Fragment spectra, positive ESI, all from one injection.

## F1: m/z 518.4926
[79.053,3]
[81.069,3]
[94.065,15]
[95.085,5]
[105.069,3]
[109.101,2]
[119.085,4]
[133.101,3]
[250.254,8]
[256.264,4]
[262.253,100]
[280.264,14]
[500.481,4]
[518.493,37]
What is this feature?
Composition C34H64NO2+; not identified further. Estimated probability 1.00. tR 21.4 min.
Peak assignments: 94.065 C6H8N+; 95.085 C7H11+; 250.254 C17H32N+; 256.264 C16H34NO+; 262.253 C18H32N+; 280.264 C18H34NO+; 500.481 C34H62NO+ (loss of H2O); 518.493 C34H64NO2+ (precursor)

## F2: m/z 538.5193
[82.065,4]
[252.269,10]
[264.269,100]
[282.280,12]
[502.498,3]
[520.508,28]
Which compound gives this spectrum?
Fragments are those of a ceramide. Mass fits Cer 18:1;O2/16:0, C34H67NO3, as [M+H]+. Double-bond positions are not determined. tR 22.2 min.
Peak assignments: 252.269 C17H34N+; 264.269 C18H34N+; 282.280 C18H36NO+; 520.508 C34H66NO2+ (loss of H2O)

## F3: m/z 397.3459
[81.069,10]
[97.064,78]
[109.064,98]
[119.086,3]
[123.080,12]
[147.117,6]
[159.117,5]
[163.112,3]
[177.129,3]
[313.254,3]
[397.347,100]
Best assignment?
Composition C28H45O+; not identified further. Likely class: Steroids and steroid derivatives. Estimated probability 1.00. tR 20.4 min.
Peak assignments: 81.069 C6H9+; 97.064 C6H9O+; 109.064 C7H9O+; 123.080 C8H11O+; 147.117 C11H15+; 159.117 C12H15+; 397.347 C28H45O+ (precursor)

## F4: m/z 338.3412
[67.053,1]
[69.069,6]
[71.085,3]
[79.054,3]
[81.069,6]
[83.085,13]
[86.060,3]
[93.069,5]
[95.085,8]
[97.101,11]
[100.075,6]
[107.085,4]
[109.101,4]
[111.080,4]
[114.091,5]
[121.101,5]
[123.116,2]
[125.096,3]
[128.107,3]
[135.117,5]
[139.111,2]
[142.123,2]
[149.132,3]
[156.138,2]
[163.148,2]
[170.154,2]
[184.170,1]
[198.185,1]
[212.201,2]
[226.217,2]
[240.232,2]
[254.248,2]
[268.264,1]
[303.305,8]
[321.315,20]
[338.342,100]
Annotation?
Lipid FA 22:1 amide (C22H43NO, [M+H]+), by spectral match. tR 18.8 min.
Peak assignments: 67.053 C5H7+; 69.069 C5H9+; 71.085 C5H11+; 79.054 C6H7+; 81.069 C6H9+; 83.085 C6H11+; 86.060 C4H8NO+; 93.069 C7H9+; 95.085 C7H11+; 97.101 C7H13+; 100.075 C5H10NO+; 107.085 C8H11+; 109.101 C8H13+; 111.080 C7H11O+; 114.091 C6H12NO+; 121.101 C9H13+; 123.116 C9H15+; 125.096 C8H13O+; 128.107 C7H14NO+; 135.117 C10H15+; 139.111 C9H15O+; 142.123 C8H16NO+; 149.132 C11H17+; 156.138 C9H18NO+; 163.148 C12H19+; 170.154 C10H20NO+; 198.185 C12H24NO+; 212.201 C13H26NO+; 226.217 C14H28NO+; 240.232 C15H30NO+ (loss of C7H14); 254.248 C16H32NO+ (loss of C6H12); 268.264 C17H34NO+ (loss of C5H10); 303.305 C22H39+ (loss of H2O + NH3); 321.315 C22H41O+ (loss of NH3); 338.342 C22H44NO+ (precursor)

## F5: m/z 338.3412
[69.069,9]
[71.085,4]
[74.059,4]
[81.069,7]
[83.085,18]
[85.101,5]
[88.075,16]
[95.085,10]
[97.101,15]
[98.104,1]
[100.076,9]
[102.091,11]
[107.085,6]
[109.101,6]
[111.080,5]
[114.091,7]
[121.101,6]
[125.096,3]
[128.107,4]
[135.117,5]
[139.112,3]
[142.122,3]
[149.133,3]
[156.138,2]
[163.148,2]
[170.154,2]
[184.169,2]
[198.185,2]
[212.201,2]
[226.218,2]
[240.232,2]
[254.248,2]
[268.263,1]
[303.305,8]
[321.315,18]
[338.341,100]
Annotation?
[M+H]+ of C22H43NO. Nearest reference: FA 22:1 amide; the fit is partial. tR 20.1 min.
Peak assignments: 69.069 C5H9+; 71.085 C5H11+; 81.069 C6H9+; 83.085 C6H11+; 85.101 C6H13+; 95.085 C7H11+; 97.101 C7H13+; 100.076 C5H10NO+; 107.085 C8H11+; 109.101 C8H13+; 111.080 C7H11O+; 114.091 C6H12NO+; 121.101 C9H13+; 125.096 C8H13O+; 128.107 C7H14NO+; 135.117 C10H15+; 139.112 C9H15O+; 142.122 C8H16NO+; 149.133 C11H17+; 156.138 C9H18NO+; 163.148 C12H19+; 170.154 C10H20NO+; 184.169 C11H22NO+; 198.185 C12H24NO+; 212.201 C13H26NO+; 226.218 C14H28NO+; 303.305 C22H39+ (loss of H2O + NH3); 321.315 C22H41O+ (loss of NH3); 338.341 C22H44NO+ (precursor)

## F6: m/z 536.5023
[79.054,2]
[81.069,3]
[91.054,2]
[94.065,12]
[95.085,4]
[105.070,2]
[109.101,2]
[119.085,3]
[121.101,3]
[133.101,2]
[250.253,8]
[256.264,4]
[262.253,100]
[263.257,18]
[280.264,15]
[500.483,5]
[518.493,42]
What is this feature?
Ion C34H66NO3+, likely [M+H]+ of C34H65NO3; structure open. Estimated probability 0.96. tR 21.4 min.
Peak assignments: 94.065 C6H8N+; 250.253 C17H32N+; 262.253 C18H32N+; 280.264 C18H34NO+; 500.483 C34H62NO+ (loss of 2 H2O); 518.493 C34H64NO2+ (loss of H2O)

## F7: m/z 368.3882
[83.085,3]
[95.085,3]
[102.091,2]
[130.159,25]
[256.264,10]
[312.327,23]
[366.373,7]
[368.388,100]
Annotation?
Ion C24H50NO+, likely [M+H]+ of C24H49NO; structure open. Likely class: Fatty Acyls. Estimated probability 0.95. tR 20.7 min.
Peak assignments: 83.085 C6H11+; 95.085 C7H11+; 102.091 C5H12NO+; 130.159 C8H20N+; 256.264 C16H34NO+; 312.327 C20H42NO+ (loss of C4H8); 368.388 C24H50NO+ (precursor)
Structure candidates for C24H49NO [M+H]+, most likely first: N,N-dibutylhexadecanamide, CCCCCCCCCCCCCCCC(=O)N(CCCC)CCCC, p=29%; CCCCCCCCCCCCCCCC(=O)N(CC(C)C)CC(C)C (in silico), p=10%; not listed, p=61%

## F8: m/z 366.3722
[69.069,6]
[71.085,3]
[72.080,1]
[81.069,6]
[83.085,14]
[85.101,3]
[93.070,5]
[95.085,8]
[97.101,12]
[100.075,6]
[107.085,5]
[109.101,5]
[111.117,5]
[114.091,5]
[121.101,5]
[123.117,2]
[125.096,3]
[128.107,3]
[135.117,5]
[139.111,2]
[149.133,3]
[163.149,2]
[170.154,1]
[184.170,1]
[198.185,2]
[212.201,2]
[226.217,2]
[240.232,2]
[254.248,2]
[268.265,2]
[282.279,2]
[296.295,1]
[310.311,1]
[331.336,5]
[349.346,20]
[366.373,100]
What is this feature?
Composition C24H48NO+; not identified further. Likely class: Fatty Acyls. Estimated probability 1.00. tR 20.2 min.
Peak assignments: 69.069 C5H9+; 71.085 C5H11+; 72.080 C4H10N+; 81.069 C6H9+; 83.085 C6H11+; 85.101 C6H13+; 93.070 C7H9+; 95.085 C7H11+; 97.101 C7H13+; 100.075 C5H10NO+; 107.085 C8H11+; 109.101 C8H13+; 111.117 C8H15+; 114.091 C6H12NO+; 121.101 C9H13+; 123.117 C9H15+; 125.096 C8H13O+; 128.107 C7H14NO+; 135.117 C10H15+; 139.111 C9H15O+; 149.133 C11H17+; 163.149 C12H19+; 170.154 C10H20NO+; 184.170 C11H22NO+; 198.185 C12H24NO+; 212.201 C13H26NO+; 226.217 C14H28NO+; 240.232 C15H30NO+; 254.248 C16H32NO+; 268.265 C17H34NO+ (loss of C7H14); 282.279 C18H36NO+ (loss of C6H12); 296.295 C19H38NO+ (loss of C5H10); 310.311 C20H40NO+ (loss of C4H8); 331.336 C24H43+ (loss of H2O + NH3); 349.346 C24H45O+ (loss of NH3); 366.373 C24H48NO+ (precursor)

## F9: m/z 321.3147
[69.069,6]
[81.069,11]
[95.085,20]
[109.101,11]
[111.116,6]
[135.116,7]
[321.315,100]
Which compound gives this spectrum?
Best ion formula, uncertain: C22H41O+. Another ion of the same compound would help confirm this. Estimated probability 0.76. tR 18.8 min.
Peak assignments: 69.069 C5H9+; 81.069 C6H9+; 95.085 C7H11+; 109.101 C8H13+; 111.116 C8H15+; 135.116 C10H15+; 321.315 C22H41O+ (precursor)

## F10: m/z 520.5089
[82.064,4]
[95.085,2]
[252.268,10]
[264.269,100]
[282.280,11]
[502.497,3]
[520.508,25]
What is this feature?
Composition C34H66NO2+; not identified further. Likely class: Sphingolipids. Estimated probability 1.00. tR 22.2 min.
Peak assignments: 82.064 C5H8N+; 252.268 C17H34N+; 264.269 C18H34N+; 282.280 C18H36NO+; 520.508 C34H66NO2+ (precursor)

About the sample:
Source: Montastraea cavernosa
Instrument: impact II
Preparation in this study: Syringe samples from corals extracted with solvent; LC-MS/MS on a Bruker impact II QTOF.
This injection: material: coral syringe sample
Title: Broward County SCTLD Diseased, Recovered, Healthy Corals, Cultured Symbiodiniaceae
